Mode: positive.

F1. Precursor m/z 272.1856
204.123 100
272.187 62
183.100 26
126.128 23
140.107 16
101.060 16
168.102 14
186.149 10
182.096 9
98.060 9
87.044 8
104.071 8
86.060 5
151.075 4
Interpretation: Best ion formula, uncertain: C14H26NO4+. Confidence 0.59. Retention 3.6 min.
Assigned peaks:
272.187 C14H26NO4+ (precursor)
204.123 C9H18NO4+ (loss of C5H8)
186.149 C10H20NO2+ (loss of C4H6O2)
168.102 C9H14NO2+
140.107 C8H14NO+
126.128 C8H16N+
104.071 C4H10NO2+
101.060 C5H9O2+
98.060 C5H8NO+
87.044 C4H7O2+
86.060 C4H8NO+

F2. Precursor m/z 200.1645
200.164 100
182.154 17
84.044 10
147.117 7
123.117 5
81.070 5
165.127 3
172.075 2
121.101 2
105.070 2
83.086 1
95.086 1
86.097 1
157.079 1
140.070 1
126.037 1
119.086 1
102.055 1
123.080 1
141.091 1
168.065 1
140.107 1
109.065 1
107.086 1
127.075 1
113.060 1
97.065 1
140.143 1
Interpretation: Ion formula C11H22NO2+; adduct and structure open. Confidence 0.98. Retention 3.9 min.
Assigned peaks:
200.164 C11H22NO2+ (precursor)
182.154 C11H20NO+ (loss of H2O)
165.127 C11H17O+ (loss of H2O + NH3)
147.117 C11H15+ (loss of 2 H2O + NH3)
141.091 C8H13O2+ (loss of C3H9N)
140.143 C9H18N+ (loss of C2H4O2)
140.107 C8H14NO+ (loss of C3H8O)
127.075 C7H11O2+ (loss of C4H11N)
123.117 C9H15+ (loss of C2H7NO2)
119.086 C9H11+ (loss of C2H11NO2)
113.060 C6H9O2+ (loss of C5H13N)
109.065 C7H9O+ (loss of C4H13NO)
107.086 C8H11+ (loss of C3H11NO2)
105.070 C8H9+ (loss of C3H13NO2)
102.055 C4H8NO2+ (loss of C7H14)
97.065 C6H9O+
95.086 C7H11+
86.097 C5H12N+
84.044 C4H6NO+
83.086 C6H11+
81.070 C6H9+

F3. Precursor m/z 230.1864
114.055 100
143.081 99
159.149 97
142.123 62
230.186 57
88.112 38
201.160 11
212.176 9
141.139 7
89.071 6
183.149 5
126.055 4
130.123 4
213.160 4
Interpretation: C11H24N3O2+; most likely C11H23N3O2 as [M+H]+. No structure assigned. Likely class: Carboxylic acids and derivatives. Confidence 0.99. Retention 3.4 min.
Assigned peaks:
230.186 C11H24N3O2+ (precursor)
213.160 C11H21N2O2+ (loss of NH3)
212.176 C11H22N3O+ (loss of H2O)
201.160 C10H21N2O2+ (loss of CH3N)
183.149 C10H19N2O+ (loss of CH5NO)
159.149 C8H19N2O+ (loss of C3H5NO)
143.081 C6H11N2O2+ (loss of C5H13N)
142.123 C8H16NO+ (loss of C3H8N2O)
141.139 C8H17N2+ (loss of C3H7NO2)
130.123 C7H16NO+
126.055 C6H8NO2+
114.055 C5H8NO2+
89.071 C3H9N2O+
88.112 C5H14N+

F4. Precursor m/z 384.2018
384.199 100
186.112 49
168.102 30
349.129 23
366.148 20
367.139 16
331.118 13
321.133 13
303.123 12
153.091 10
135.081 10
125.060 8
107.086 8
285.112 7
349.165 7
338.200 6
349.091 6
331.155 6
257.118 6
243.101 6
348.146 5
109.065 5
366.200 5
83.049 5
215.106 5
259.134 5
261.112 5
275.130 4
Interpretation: C19H30NO7+; most likely C19H29NO7 as [M+H]+. No structure assigned. Confidence 0.92. Retention 3.9 min.
Assigned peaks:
384.199 C19H30NO7+ (precursor)
349.165 C19H25O6+ (loss of H2O + NH3)
331.155 C19H23O5+ (loss of 2 H2O + NH3)
321.133 C17H21O6+ (loss of C2H9NO)
303.123 C17H19O5+ (loss of C2H11NO2)
285.112 C17H17O4+ (loss of C2H13NO3)
186.112 C9H16NO3+
168.102 C9H14NO2+
153.091 C9H13O2+
135.081 C9H11O+
125.060 C7H9O2+
109.065 C7H9O+
107.086 C8H11+
83.049 C5H7O+

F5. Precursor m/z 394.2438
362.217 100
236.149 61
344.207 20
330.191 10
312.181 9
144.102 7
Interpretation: Best ion formula, uncertain: C18H36NO8+. Confidence 0.75. Retention 3.8 min.
Assigned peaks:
362.217 C17H32NO7+ (loss of CH4O)
344.207 C17H30NO6+ (loss of CH6O2)
330.191 C16H28NO6+ (loss of C2H8O2)
312.181 C16H26NO5+ (loss of C2H10O3)
236.149 C10H22NO5+
144.102 C7H14NO2+

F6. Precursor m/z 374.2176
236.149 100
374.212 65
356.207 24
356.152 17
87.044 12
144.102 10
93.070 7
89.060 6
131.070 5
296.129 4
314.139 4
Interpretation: Unassigned. Retention 3.5 min.

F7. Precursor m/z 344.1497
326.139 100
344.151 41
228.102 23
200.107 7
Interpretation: Best ion formula, uncertain: C19H22NO5+. Confidence 0.53. Retention 3.8 min.
Assigned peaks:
344.151 C19H22NO5+ (precursor)
326.139 C19H20NO4+ (loss of H2O)
228.102 C14H14NO2+
200.107 C13H14NO+

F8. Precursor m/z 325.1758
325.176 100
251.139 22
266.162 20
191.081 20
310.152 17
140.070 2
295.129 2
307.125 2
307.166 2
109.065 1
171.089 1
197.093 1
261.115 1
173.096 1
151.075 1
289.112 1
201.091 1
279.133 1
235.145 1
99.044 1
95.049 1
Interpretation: C16H25N2O5+; most likely C16H24N2O5 as [M+H]+. No structure assigned. Confidence 0.79. Retention 3.7 min.
Assigned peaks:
325.176 C16H25N2O5+ (precursor)
310.152 C15H22N2O5+•
307.166 C16H23N2O4+ (loss of H2O)
295.129 C14H19N2O5+ (loss of C2H6)
266.162 C14H22N2O3+•
251.139 C13H19N2O3+ (loss of C3H6O2)
201.091 C13H13O2+
191.081 C10H11N2O2+
173.096 C12H13O+
151.075 C9H11O2+
140.070 C7H10NO2+
109.065 C7H9O+
99.044 C5H7O2+
95.049 C6H7O+

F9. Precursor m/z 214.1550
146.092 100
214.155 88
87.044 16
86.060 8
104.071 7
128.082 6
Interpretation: C10H20N3O2+; most likely C10H19N3O2 as [M+H]+. No structure assigned. Confidence 0.99. Retention 3.9 min.
Structure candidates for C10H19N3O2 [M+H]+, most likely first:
CC(C)=CCNC(N)=NCCCC(=O)O, p=21%
N-(3-carboxypropyl)-N-(3-methyl-2-butenyl) guanidine, CC(C)=CCN(CCCC(=O)O)C(=N)N, p=10%
CC(C)=CCOC(=O)CCCN=C(N)N (in silico), p=6%
not listed, p=63%
Assigned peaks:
214.155 C10H20N3O2+ (precursor)
146.092 C5H12N3O2+ (loss of C5H8)
128.082 C5H10N3O+ (loss of C5H10O)
104.071 C4H10NO2+
87.044 C4H7O2+
86.060 C4H8NO+

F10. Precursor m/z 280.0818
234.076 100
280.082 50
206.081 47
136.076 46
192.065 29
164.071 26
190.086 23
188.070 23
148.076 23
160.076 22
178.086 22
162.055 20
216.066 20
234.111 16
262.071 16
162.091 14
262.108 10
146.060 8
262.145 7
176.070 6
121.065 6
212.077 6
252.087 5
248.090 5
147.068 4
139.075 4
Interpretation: Ion formula C13H14NO6+; adduct and structure open. Confidence 1.00. Retention 3.9 min.
Assigned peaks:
280.082 C13H14NO6+ (precursor)
262.071 C13H12NO5+ (loss of H2O)
252.087 C12H14NO5+ (loss of CO)
234.076 C12H12NO4+ (loss of CH2O2)
216.066 C12H10NO3+ (loss of CH2O2 + H2O)
206.081 C11H12NO3+ (loss of C2H2O3)
192.065 C10H10NO3+ (loss of C3H4O3)
190.086 C11H12NO2+ (loss of C2H2O4)
188.070 C11H10NO2+ (loss of C2H4O4)
178.086 C10H12NO2+
176.070 C10H10NO2+
164.071 C9H10NO2+
162.091 C10H12NO+
162.055 C9H8NO2+
160.076 C10H10NO+
148.076 C9H10NO+
146.060 C9H8NO+
139.075 C8H11O2+
136.076 C8H10NO+
121.065 C8H9O+

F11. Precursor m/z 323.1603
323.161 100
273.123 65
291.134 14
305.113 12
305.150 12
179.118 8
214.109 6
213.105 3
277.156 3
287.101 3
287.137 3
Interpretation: C16H23N2O5+; most likely C16H22N2O5 as [M+H]+. No structure assigned. Confidence 0.79. Retention 3.5 min.
Structure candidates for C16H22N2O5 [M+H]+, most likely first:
Terezine C, COC1=NC(OC)(C(C)C)C(=O)NC1(O)C(O)c1ccccc1, p=18%
not listed, p=82%
Assigned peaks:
323.161 C16H23N2O5+ (precursor)
305.150 C16H21N2O4+ (loss of H2O)
291.134 C15H19N2O4+ (loss of CH4O)
277.156 C15H21N2O3+ (loss of CH2O2)
273.123 C15H17N2O3+ (loss of CH6O2)
179.118 C10H15N2O+

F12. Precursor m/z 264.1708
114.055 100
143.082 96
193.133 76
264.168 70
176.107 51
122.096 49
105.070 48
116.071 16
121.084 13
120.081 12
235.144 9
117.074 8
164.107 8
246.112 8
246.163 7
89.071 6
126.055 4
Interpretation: No confident match or formula. Retention 3.8 min.

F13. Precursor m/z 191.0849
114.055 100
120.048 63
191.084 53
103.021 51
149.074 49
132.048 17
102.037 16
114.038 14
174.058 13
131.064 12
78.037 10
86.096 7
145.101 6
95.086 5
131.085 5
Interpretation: Ion formula C7H15N2O2S+; adduct and structure open. Likely class: Carboxylic acids and derivatives. Confidence 1.00. Retention 3.8 min.
Assigned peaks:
191.084 C7H15N2O2S+ (precursor)
174.058 C7H12NO2S+ (loss of NH3)
149.074 C5H13N2OS+ (loss of C2H2O)
132.048 C5H10NOS+ (loss of C2H5NO)
131.064 C5H11N2S+ (loss of C2H4O2)
120.048 C4H10NOS+ (loss of C3H5NO)
114.055 C5H8NO2+ (loss of C2H7NS)
114.038 C5H8NS+ (loss of C2H7NO2)
103.021 C4H7OS+ (loss of C3H8N2O)
102.037 C4H8NS+ (loss of C3H7NO2)
95.086 C7H11+ (loss of H4N2O2S)
86.096 C5H12N+
78.037 C2H8NS+

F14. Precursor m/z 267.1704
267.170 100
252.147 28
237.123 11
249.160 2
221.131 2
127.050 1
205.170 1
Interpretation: Best ion formula, uncertain: C14H23N2O3+. Confidence 0.65. Retention 3.7 min.
Assigned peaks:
267.170 C14H23N2O3+ (precursor)
252.147 C13H20N2O3+•
249.160 C14H21N2O2+ (loss of H2O)
237.123 C12H17N2O3+ (loss of C2H6)
205.170 C13H21N2+ (loss of CH2O3)
127.050 C5H7N2O2+

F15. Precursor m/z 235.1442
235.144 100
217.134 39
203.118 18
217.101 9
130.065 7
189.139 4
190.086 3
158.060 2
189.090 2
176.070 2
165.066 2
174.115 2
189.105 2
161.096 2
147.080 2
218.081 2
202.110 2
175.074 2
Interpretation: Ion formula C13H19N2O2+; adduct and structure open. Confidence 0.98. Retention 3.7 min.
Assigned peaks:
235.144 C13H19N2O2+ (precursor)
217.134 C13H17N2O+ (loss of H2O)
203.118 C12H15N2O+ (loss of CH4O)
190.086 C11H12NO2+ (loss of C2H7N)
189.139 C12H17N2+ (loss of CH2O2)
189.090 C12H13O2+ (loss of CH6N2)
176.070 C10H10NO2+ (loss of C3H9N)
165.066 C8H9N2O2+ (loss of C5H10)
161.096 C11H13O+ (loss of C2H6N2O)
158.060 C10H8NO+ (loss of C3H11NO)
147.080 C10H11O+ (loss of C3H8N2O)
130.065 C9H8N+

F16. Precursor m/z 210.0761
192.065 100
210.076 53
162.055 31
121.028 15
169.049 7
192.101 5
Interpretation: C10H12NO4+; most likely C10H11NO4 as [M+H]+. No structure assigned. Confidence 0.77. Retention 3.4 min.
Assigned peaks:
210.076 C10H12NO4+ (precursor)
192.065 C10H10NO3+ (loss of H2O)
169.049 C8H9O4+ (loss of C2H3N)
162.055 C9H8NO2+ (loss of CH4O2)
121.028 C7H5O2+ (loss of C3H7NO2)

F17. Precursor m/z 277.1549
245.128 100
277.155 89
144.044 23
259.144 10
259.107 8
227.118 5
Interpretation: Best ion formula, uncertain: C15H21N2O3+. Confidence 0.78. Retention 4.0 min.
Assigned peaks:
277.155 C15H21N2O3+ (precursor)
259.144 C15H19N2O2+ (loss of H2O)
245.128 C14H17N2O2+ (loss of CH4O)
227.118 C14H15N2O+ (loss of CH6O2)
144.044 C9H6NO+

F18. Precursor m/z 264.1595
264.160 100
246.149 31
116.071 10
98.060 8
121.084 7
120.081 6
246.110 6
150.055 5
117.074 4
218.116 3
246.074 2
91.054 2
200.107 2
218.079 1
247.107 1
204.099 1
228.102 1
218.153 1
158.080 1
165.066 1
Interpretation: C15H22NO3+; most likely C15H21NO3 as [M+H]+. No structure assigned. Confidence 0.92. Retention 3.5 min.
Structure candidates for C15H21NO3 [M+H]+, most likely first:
Preubetain C, CN1C(CCC(=O)O)CC(O)C1Cc1ccccc1, p=41%
CC1CC(O)C2C(O)C(O)CN2C1c1ccccc1, p=4%
not listed, p=55%
Assigned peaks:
264.160 C15H22NO3+ (precursor)
246.149 C15H20NO2+ (loss of H2O)
218.153 C14H20NO+ (loss of CH2O2)
200.107 C13H14NO+ (loss of C2H8O2)
150.055 C8H8NO2+
120.081 C8H10N+
116.071 C5H10NO2+
98.060 C5H8NO+
91.054 C7H7+

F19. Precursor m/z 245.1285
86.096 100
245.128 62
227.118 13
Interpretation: Ion formula C14H17N2O2+; adduct and structure open. Confidence 1.00. Retention 3.7 min.
Assigned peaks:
245.128 C14H17N2O2+ (precursor)
227.118 C14H15N2O+ (loss of H2O)
86.096 C5H12N+

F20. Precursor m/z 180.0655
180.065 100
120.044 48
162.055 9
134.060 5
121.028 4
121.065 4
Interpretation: Ion formula C9H10NO3+; adduct and structure open. Confidence 1.00. Retention 3.5 min.
Assigned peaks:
180.065 C9H10NO3+ (precursor)
162.055 C9H8NO2+ (loss of H2O)
134.060 C8H8NO+ (loss of CH2O2)
121.065 C8H9O+ (loss of CHNO2)
121.028 C7H5O2+ (loss of C2H5NO)
120.044 C7H6NO+ (loss of C2H4O2)

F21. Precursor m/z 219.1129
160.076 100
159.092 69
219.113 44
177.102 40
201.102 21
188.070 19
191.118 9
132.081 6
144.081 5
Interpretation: C12H15N2O2+; most likely C12H14N2O2 as [M+H]+. No structure assigned. Confidence 0.99. Retention 4.0 min.
Structure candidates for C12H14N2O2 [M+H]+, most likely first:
N-Acetylserotonin, CC(=O)NCCc1c[nH]c2ccc(O)cc12, p=11%
3a-acetoxyl-1,2,3,3a,8,8a-hexahydropyrrolo-[2,3-b]indol, CC(=O)OC12CCNC1Nc1ccccc12, p=3%
not listed, p=86%
Assigned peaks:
219.113 C12H15N2O2+ (precursor)
201.102 C12H13N2O+ (loss of H2O)
191.118 C11H15N2O+ (loss of CO)
188.070 C11H10NO2+ (loss of CH5N)
177.102 C10H13N2O+ (loss of C2H2O)
160.076 C10H10NO+ (loss of C2H5NO)
159.092 C10H11N2+ (loss of C2H4O2)
144.081 C10H10N+ (loss of C2H5NO2)
132.081 C9H10N+ (loss of C3H5NO2)

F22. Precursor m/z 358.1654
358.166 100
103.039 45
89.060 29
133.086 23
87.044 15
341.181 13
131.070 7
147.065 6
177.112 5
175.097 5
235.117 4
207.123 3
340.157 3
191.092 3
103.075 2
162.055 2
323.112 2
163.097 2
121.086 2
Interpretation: Formula only (level 4): ion C20H24NO5+; adduct uncertain. Retention 3.4 min.
Assigned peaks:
358.166 C20H24NO5+ (precursor)
191.092 C8H15O5+
175.097 C8H15O4+
163.097 C7H15O4+
162.055 C9H8NO2+
147.065 C6H11O4+
131.070 C6H11O3+
103.075 C5H11O2+
103.039 C4H7O3+
87.044 C4H7O2+

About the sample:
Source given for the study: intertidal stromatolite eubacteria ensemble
Instrument: Q Exactive
Study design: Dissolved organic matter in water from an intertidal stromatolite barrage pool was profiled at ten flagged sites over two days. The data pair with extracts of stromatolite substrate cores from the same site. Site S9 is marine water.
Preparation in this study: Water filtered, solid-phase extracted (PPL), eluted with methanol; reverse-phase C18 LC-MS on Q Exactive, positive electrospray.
Sample: site: S6; material: pool water (dissolved organic matter); setting: stromatolite barrage pool; method: C18 reverse phase, positive ESI, Q Exactive
Title: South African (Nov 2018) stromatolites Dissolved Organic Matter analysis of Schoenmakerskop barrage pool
